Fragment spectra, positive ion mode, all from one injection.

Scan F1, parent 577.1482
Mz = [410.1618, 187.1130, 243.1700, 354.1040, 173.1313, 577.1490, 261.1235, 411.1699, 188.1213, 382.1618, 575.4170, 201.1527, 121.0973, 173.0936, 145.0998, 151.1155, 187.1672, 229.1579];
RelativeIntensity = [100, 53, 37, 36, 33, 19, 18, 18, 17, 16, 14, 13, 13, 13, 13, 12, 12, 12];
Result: Unknown. Retention time: 9.3 min.

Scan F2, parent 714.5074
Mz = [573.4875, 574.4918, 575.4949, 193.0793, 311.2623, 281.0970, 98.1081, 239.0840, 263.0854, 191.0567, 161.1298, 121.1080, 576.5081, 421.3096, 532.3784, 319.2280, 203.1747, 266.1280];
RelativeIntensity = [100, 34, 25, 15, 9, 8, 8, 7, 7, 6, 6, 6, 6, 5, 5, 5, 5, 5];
label = ["C37H65O4+", "", "", "", "", "", "", "", "", "", "", "", "", "", "C28H55NO6P+", "C20H31O3+", "", ""]
Result: [M+H]+ of PE 34:3, C39H72NO8P (rule-based lipid annotation). Only the total of carbons and double bonds is known. Retention time: 9.3 min.

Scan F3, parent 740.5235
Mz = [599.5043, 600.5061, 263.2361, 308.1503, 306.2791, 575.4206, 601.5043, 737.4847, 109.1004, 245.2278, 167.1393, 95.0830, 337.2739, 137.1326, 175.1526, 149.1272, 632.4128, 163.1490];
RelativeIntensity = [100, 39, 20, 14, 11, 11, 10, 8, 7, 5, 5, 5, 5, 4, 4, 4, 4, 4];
label = ["C39H67O4+", "", "C18H31O+", "C16H22NO5+", "C20H36NO+", "C35H60O4P+", "", "", "C8H13+", "C18H29+", "", "", "C21H37O3+", "C10H17+", "", "", "", ""]
Result: phosphatidylethanolamine; PE 36:4; C41H74NO8P; [M+H]+. Only the total of carbons and double bonds is known. Retention time: 9.5 min.

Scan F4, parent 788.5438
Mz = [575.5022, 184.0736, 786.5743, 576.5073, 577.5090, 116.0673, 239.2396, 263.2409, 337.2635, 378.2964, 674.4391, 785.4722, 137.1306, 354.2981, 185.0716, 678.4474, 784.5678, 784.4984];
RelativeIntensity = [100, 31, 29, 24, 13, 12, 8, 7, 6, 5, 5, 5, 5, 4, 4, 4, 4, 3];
label = ["C37H67O4+", "C5H15NO4P+", "", "", "", "", "", "", "", "", "C35H65NO9P+", "", "", "", "", "", "", ""]
Result: Ion C42H79NO10P+, likely [M+H]+ of C42H78NO10P; structure open. Likely class: Glycerophospholipids. (p = 0.93). Retention time: 9.9 min.
Candidates for C42H78NO10P [M+H]+, with the chance of each: CCCCCC=CCC=CCCCCCCCC(=O)OC(COC(=O)CCCCCCCCCCCCCCC)COP(=O)(O)OCCNC(C)C(=O)O, p=0.21 | something else, p=0.79

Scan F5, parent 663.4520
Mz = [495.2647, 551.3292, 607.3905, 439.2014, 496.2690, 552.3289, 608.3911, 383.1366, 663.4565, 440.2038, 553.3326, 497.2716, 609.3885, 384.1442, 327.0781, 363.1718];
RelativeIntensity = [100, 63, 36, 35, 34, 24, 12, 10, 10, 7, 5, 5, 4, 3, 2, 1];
label = ["C30H40O4P+", "C34H48O4P+", "C38H56O4P+ (C4H8 lost)", "C26H32O4P+", "", "", "", "C22H24O4P+", "precursor", "", "", "", "", "", "", ""]
Result: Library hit: Tris(2,4-di-tert-butylphenyl)phosphate; C42H63O4P; [M+H]+; CC(C)(C)c1ccc(OP(=O)(Oc2ccc(C(C)(C)C)cc2C(C)(C)C)Oc2ccc(C(C)(C)C)cc2C(C)(C)C)c(C(C)(C)C)c1. Isomers are not excluded. Compound class: Organic acids and derivatives > Organic phosphoric acids and derivatives. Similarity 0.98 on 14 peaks. Retention time: 10.3 min.

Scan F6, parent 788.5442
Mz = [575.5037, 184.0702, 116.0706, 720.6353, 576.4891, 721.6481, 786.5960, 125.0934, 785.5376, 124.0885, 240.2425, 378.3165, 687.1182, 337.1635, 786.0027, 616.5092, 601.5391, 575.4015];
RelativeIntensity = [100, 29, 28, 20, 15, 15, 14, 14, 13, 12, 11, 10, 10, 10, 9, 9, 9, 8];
label = ["C37H67O4+", "", "C5H10NO2+", "", "", "", "", "", "", "", "", "C27H40N+", "", "C18H25O6+", "", "", "C36H73O6+", ""]
Result: Composition C42H79NO10P+; not identified further. Likely class: Glycerophospholipids. (p = 0.92). Retention time: 10.5 min.

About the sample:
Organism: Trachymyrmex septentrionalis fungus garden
Mass spectrometer: maXis
Method: C18 UHPLC, maXis Q-TOF ESI
Material: fungus garden
Extract: DCM:MeOH 2:1
Title: 20180213 NSF FGA metadata MassIVE
Keywords: Fungus-growing Ants, Trachymyrmex septentrionalis
